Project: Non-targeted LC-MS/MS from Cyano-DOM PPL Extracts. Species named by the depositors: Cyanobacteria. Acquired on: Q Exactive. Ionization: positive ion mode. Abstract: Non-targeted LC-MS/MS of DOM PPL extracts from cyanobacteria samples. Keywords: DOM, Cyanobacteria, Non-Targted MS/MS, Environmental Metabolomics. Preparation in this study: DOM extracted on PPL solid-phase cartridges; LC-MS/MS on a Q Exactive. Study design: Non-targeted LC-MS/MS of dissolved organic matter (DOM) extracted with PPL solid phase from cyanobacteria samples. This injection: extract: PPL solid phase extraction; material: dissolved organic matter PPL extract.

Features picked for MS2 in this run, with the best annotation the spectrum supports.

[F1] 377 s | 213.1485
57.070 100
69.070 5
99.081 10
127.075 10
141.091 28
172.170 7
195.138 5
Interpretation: The ion is C12H21O3+. Estimated probability 1.00.
Peak assignments: 195.138: C12H19O2+ loss of H2O; 141.091: C8H13O2+ loss of C4H8O; 127.075: C7H11O2+ loss of C5H10O; 99.081: C6H11O+; 69.070: C5H9+; 57.070: C4H9+

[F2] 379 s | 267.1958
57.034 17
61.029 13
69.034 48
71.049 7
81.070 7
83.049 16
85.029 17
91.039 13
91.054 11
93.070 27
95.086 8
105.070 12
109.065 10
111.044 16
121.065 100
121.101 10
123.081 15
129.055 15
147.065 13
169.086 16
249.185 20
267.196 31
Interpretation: The ion is C16H27O3+. Estimated probability 1.00.
Peak assignments: 267.196: precursor; 249.185: C16H25O2+ loss of H2O; 169.086: C9H13O3+ loss of C7H14; 129.055: C6H9O3+; 123.081: C8H11O+; 121.101: C9H13+; 121.065: C8H9O+; 111.044: C6H7O2+; 109.065: C7H9O+; 105.070: C8H9+; 95.086: C7H11+; 93.070: C7H9+; 91.054: C7H7+; 91.039: C3H7O3+; 85.029: C4H5O2+; 83.049: C5H7O+; 81.070: C6H9+; 71.049: C4H7O+; 69.034: C4H5O+; 61.029: C2H5O2+; 57.034: C3H5O+

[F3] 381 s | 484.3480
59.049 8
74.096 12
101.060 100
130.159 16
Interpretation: Ion C23H50NO9+, likely [M+NH4]+ of C23H46O9; structure open. Estimated probability 0.96.
Peak assignments: 101.060: C5H9O2+; 59.049: C3H7O+
Candidates for C23H46O9 [M+NH4]+, with the chance of each: CC(=O)OC(C)COC(C)COC(C)COC(C)COC(C)COC(C)COC(C)CO (in silico) (10%); CC(=O)OCC(C)OCC(C)OCC(C)OCC(C)OCC(C)OCC(C)OCC(C)O (in silico) (9%); other (81%)

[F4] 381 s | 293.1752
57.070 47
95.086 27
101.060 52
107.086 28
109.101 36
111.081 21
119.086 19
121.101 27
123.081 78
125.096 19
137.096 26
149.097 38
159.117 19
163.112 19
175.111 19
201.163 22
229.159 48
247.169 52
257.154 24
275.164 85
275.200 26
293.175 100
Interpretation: The ion is C17H25O4+. Estimated probability 1.00.
Peak assignments: 293.175: precursor; 275.164: C17H23O3+ loss of H2O; 257.154: C17H21O2+ loss of 2 H2O; 247.169: C16H23O2+ loss of CH2O2; 229.159: C16H21O+ loss of CH2O2 + H2O; 201.163: C15H21+ loss of C2H4O4; 175.111: C12H15O+; 163.112: C11H15O+; 159.117: C12H15+; 149.097: C10H13O+; 137.096: C9H13O+; 125.096: C8H13O+; 123.081: C8H11O+; 121.101: C9H13+; 119.086: C9H11+; 111.081: C7H11O+; 109.101: C8H13+; 107.086: C8H11+; 101.060: C5H9O2+; 95.086: C7H11+; 57.070: C4H9+

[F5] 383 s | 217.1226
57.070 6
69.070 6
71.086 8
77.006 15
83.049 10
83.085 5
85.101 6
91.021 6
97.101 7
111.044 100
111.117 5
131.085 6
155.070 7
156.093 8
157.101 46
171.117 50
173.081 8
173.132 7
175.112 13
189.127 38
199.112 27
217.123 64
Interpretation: The ion is C14H17O2+. Estimated probability 1.00.
Peak assignments: 217.123: precursor; 199.112: C14H15O+ loss of H2O; 189.127: C13H17O+ loss of CO; 175.112: C12H15O+ loss of C2H2O; 173.132: C13H17+ loss of CO2; 171.117: C13H15+ loss of CH2O2; 157.101: C12H13+ loss of C2H4O2; 131.085: C10H11+ loss of C4H6O2; 111.044: C6H7O2+; 97.101: C7H13+; 85.101: C6H13+; 83.085: C6H11+; 83.049: C5H7O+; 71.086: C5H11+; 69.070: C5H9+; 57.070: C4H9+
